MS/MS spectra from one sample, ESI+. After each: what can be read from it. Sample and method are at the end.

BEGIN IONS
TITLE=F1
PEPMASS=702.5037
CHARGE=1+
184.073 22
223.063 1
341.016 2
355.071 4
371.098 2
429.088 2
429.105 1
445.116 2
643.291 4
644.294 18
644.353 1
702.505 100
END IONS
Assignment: phosphatidylcholine; PC 30:2; C38H72NO8P; [M+H]+. Elutes at 289 s.
Fragment ions: 702.505 precursor; 184.073 C5H15NO4P+

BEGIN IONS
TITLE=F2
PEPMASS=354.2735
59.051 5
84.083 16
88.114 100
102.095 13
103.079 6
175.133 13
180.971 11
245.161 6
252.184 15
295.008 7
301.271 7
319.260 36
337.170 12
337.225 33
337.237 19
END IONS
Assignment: Unknown. Elutes at 70 s.

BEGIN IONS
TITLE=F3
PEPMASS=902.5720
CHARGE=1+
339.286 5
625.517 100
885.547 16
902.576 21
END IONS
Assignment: C47H85NO13P+; most likely C47H81O13P as [M+NH4]+. No structure assigned. Elutes at 329 s.
Fragment ions: 902.576 precursor; 885.547 C47H82O13P+ loss of NH3

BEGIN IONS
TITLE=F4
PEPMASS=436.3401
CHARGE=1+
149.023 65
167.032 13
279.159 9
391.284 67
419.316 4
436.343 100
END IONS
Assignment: C26H46NO4+; most likely C26H42O4 as [M+NH4]+. No structure assigned. Elutes at 216 s.
Fragment ions: 436.343 precursor; 419.316 C26H43O4+ loss of NH3; 391.284 C24H39O4+ loss of C2H7N; 279.159 C16H23O4+; 149.023 C8H5O3+

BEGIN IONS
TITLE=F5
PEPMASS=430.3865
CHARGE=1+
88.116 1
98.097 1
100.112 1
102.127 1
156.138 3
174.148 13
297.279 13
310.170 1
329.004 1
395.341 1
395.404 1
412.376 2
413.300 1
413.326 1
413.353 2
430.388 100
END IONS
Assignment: C25H52NO4+; most likely C25H51NO4 as [M+H]+. No structure assigned. Elutes at 247 s.
Fragment ions: 430.388 precursor; 412.376 C25H50NO3+ loss of H2O; 297.279 C19H37O2+; 174.148 C9H20NO2+; 156.138 C9H18NO+; 102.127 C6H16N+; 100.112 C6H14N+; 98.097 C6H12N+
Candidates for C25H51NO4 [M+H]+, with the chance of each: CCCCCCCCCCCCCCCC(=O)OC(C)CN(CC(C)O)CC(C)O (in silico) (0.17); something else (0.83)

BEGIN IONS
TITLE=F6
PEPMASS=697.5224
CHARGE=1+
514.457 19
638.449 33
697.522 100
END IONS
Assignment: Lipid SM 32:1;O2 (C37H75N2O6P, [M+Na]+); chains and positions are not fixed. Elutes at 305 s.
Fragment ions: 697.522 precursor; 638.449 C34H66NNaO6P+ loss of C3H9N; 514.457 C32H61NNaO2+

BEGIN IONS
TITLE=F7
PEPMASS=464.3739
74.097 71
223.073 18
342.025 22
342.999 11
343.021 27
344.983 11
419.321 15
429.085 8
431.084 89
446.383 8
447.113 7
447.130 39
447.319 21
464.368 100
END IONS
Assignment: Unknown. Elutes at 305 s.

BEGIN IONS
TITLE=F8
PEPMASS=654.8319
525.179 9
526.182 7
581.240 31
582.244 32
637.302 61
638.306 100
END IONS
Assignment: Unknown. Elutes at 161 s.

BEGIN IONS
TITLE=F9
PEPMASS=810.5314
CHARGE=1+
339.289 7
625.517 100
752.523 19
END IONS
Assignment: Fragments are those of a phosphatidylserine. Mass fits PS 38:5, C44H76NO10P, as [M+H]+. Elutes at 329 s.
Fragment ions: 752.523 C42H75NO8P+ loss of C2H2O2; 339.289 C21H39O3+

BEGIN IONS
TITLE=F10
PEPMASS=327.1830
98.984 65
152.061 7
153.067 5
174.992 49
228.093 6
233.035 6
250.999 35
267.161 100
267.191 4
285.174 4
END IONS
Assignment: No confident match or formula. Elutes at 90 s.

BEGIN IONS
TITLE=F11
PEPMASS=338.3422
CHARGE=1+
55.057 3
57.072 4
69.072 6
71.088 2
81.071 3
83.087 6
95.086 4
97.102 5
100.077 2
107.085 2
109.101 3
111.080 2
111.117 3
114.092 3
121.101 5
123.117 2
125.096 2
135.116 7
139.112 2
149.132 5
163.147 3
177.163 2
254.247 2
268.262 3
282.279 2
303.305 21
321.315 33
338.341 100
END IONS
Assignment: Composition C22H44NO+; not identified further. Class: Fatty Acyls. Elutes at 270 s.
Fragment ions: 338.341 precursor; 321.315 C22H41O+ loss of NH3; 303.305 C22H39+ loss of H2O + NH3; 282.279 C18H36NO+ loss of C4H8; 268.262 C17H34NO+ loss of C5H10; 254.247 C16H32NO+ loss of C6H12; 177.163 C13H21+; 163.147 C12H19+; 149.132 C11H17+; 139.112 C9H15O+; 135.116 C10H15+; 125.096 C8H13O+; 123.117 C9H15+; 121.101 C9H13+; 114.092 C6H12NO+; 111.117 C8H15+; 111.080 C7H11O+; 109.101 C8H13+; 107.085 C8H11+

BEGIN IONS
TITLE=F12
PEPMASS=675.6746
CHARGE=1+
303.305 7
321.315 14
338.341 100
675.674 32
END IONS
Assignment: Composition C44H87N2O2+; not identified further. Class: Fatty Acyls. Elutes at 271 s.
Fragment ions: 675.674 precursor; 338.341 C22H44NO+; 321.315 C22H41O+; 303.305 C22H39+

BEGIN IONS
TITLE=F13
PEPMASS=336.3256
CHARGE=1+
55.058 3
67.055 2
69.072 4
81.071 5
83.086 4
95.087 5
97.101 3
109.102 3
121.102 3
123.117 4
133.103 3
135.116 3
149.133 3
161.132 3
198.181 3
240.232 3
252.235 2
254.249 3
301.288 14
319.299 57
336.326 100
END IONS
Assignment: Composition C22H42NO+; not identified further. Elutes at 228 s.
Fragment ions: 336.326 precursor; 319.299 C22H39O+ loss of NH3; 301.288 C22H37+ loss of H2O + NH3; 240.232 C15H30NO+ loss of C7H12; 161.132 C12H17+; 149.133 C11H17+; 135.116 C10H15+; 123.117 C9H15+; 109.102 C8H13+; 97.101 C7H13+; 83.086 C6H11+

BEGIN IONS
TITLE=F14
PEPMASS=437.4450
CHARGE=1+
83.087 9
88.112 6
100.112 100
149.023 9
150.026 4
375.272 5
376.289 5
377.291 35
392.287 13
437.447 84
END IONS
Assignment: C28H57N2O+; most likely C28H56N2O as [M+H]+. No structure assigned. Elutes at 269 s.
Fragment ions: 437.447 precursor; 100.112 C6H14N+; 88.112 C5H14N+

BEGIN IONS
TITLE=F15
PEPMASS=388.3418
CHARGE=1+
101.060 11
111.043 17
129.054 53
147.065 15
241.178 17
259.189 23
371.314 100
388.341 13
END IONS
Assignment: Composition C22H46NO4+; not identified further. Elutes at 256 s.
Fragment ions: 388.341 precursor; 371.314 C22H43O4+ loss of NH3; 259.189 C14H27O4+; 147.065 C6H11O4+; 129.054 C6H9O3+; 111.043 C6H7O2+; 101.060 C5H9O2+

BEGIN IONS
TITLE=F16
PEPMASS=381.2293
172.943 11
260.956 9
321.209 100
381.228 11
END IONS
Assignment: Not annotated. Elutes at 150 s.

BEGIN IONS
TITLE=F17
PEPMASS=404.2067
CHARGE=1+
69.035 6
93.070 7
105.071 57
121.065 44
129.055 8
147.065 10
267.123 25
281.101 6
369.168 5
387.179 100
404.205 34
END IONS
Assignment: C22H30NO6+; most likely C22H26O6 as [M+NH4]+. No structure assigned. Elutes at 29 s.
Fragment ions: 404.205 precursor; 387.179 C22H27O6+ loss of NH3; 369.168 C22H25O5+ loss of H2O + NH3; 281.101 C14H17O6+; 267.123 C14H19O5+; 147.065 C6H11O4+; 129.055 C6H9O3+; 121.065 C8H9O+; 105.071 C8H9+; 93.070 C7H9+
Candidates for C22H26O6 [M+NH4]+, with the chance of each: Cc1ccc(C2OC3COC(c4ccc(C)cc4)OC3C(C(O)CO)O2)cc1 (0.47); Cc1cccc(C2OC3COC(c4cccc(C)c4)OC3C(C(O)CO)O2)c1 (0.06); Cc1ccccc1C1OC2COC(c3ccccc3C)OC2C(C(O)CO)O1 (0.05); Cc1ccc(C2OCC(C3OC(c4ccc(C)cc4)OC3C(O)CO)O2)cc1 (0.04); something else (0.38)

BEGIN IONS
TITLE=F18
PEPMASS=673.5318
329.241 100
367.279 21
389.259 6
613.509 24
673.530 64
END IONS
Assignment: No annotation. Elutes at 194 s.

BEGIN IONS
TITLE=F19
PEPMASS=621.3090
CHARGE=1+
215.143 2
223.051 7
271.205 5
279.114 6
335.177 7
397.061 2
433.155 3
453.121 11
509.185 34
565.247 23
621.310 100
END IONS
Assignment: C33H51O7P2+; most likely C33H50O7P2 as [M+H]+. No structure assigned. Elutes at 283 s.
Fragment ions: 621.310 precursor; 565.247 C29H43O7P2+ loss of C4H8; 509.185 C25H35O7P2+; 453.121 C21H27O7P2+; 433.155 C19H31O7P2+; 397.061 C17H19O7P2+; 279.114 C15H20O3P+; 271.205 C19H27O+; 223.051 C11H12O3P+; 215.143 C15H19O+
Candidates for C33H50O7P2 [M+H]+, with the chance of each: CC(C)(C)c1ccc(OP2OCC3(CO2)COP(=O)(Oc2ccc(C(C)(C)C)cc2C(C)(C)C)OC3)c(C(C)(C)C)c1 (0.30); CC(C)(C)c1ccc(OP2(=O)OCC3(CO2)COP(=O)(c2ccc(C(C)(C)C)cc2C(C)(C)C)OC3)c(C(C)(C)C)c1 (in silico) (0.04); something else (0.66)

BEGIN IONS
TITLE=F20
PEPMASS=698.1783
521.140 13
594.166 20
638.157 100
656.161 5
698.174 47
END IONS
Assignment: No annotation. Elutes at 75 s.

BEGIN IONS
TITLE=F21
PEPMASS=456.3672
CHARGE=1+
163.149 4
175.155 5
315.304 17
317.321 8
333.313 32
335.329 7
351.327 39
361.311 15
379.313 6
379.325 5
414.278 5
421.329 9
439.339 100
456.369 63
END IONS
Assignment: C26H50NO5+; most likely C26H46O5 as [M+NH4]+. No structure assigned. Elutes at 244 s.
Fragment ions: 456.369 precursor; 439.339 C26H47O5+ loss of NH3; 421.329 C26H45O4+ loss of H2O + NH3; 361.311 C24H41O2+ loss of C2H9NO3; 351.327 C23H43O2+; 335.329 C23H43O+; 333.313 C23H41O+; 317.321 C23H41+; 315.304 C23H39+; 163.149 C12H19+
Candidates for C26H46O5 [M+NH4]+, with the chance of each: CCCCCCCCCCCCCCCCCC=C1CC(CO)(COC(C)=O)OC1=O (0.46); something else (0.54)

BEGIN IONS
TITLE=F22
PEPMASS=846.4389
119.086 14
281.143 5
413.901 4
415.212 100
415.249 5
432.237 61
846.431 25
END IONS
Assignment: Unassigned. Elutes at 38 s.

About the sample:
Organism: Homo sapiens
Sample: material: plasma
Dataset: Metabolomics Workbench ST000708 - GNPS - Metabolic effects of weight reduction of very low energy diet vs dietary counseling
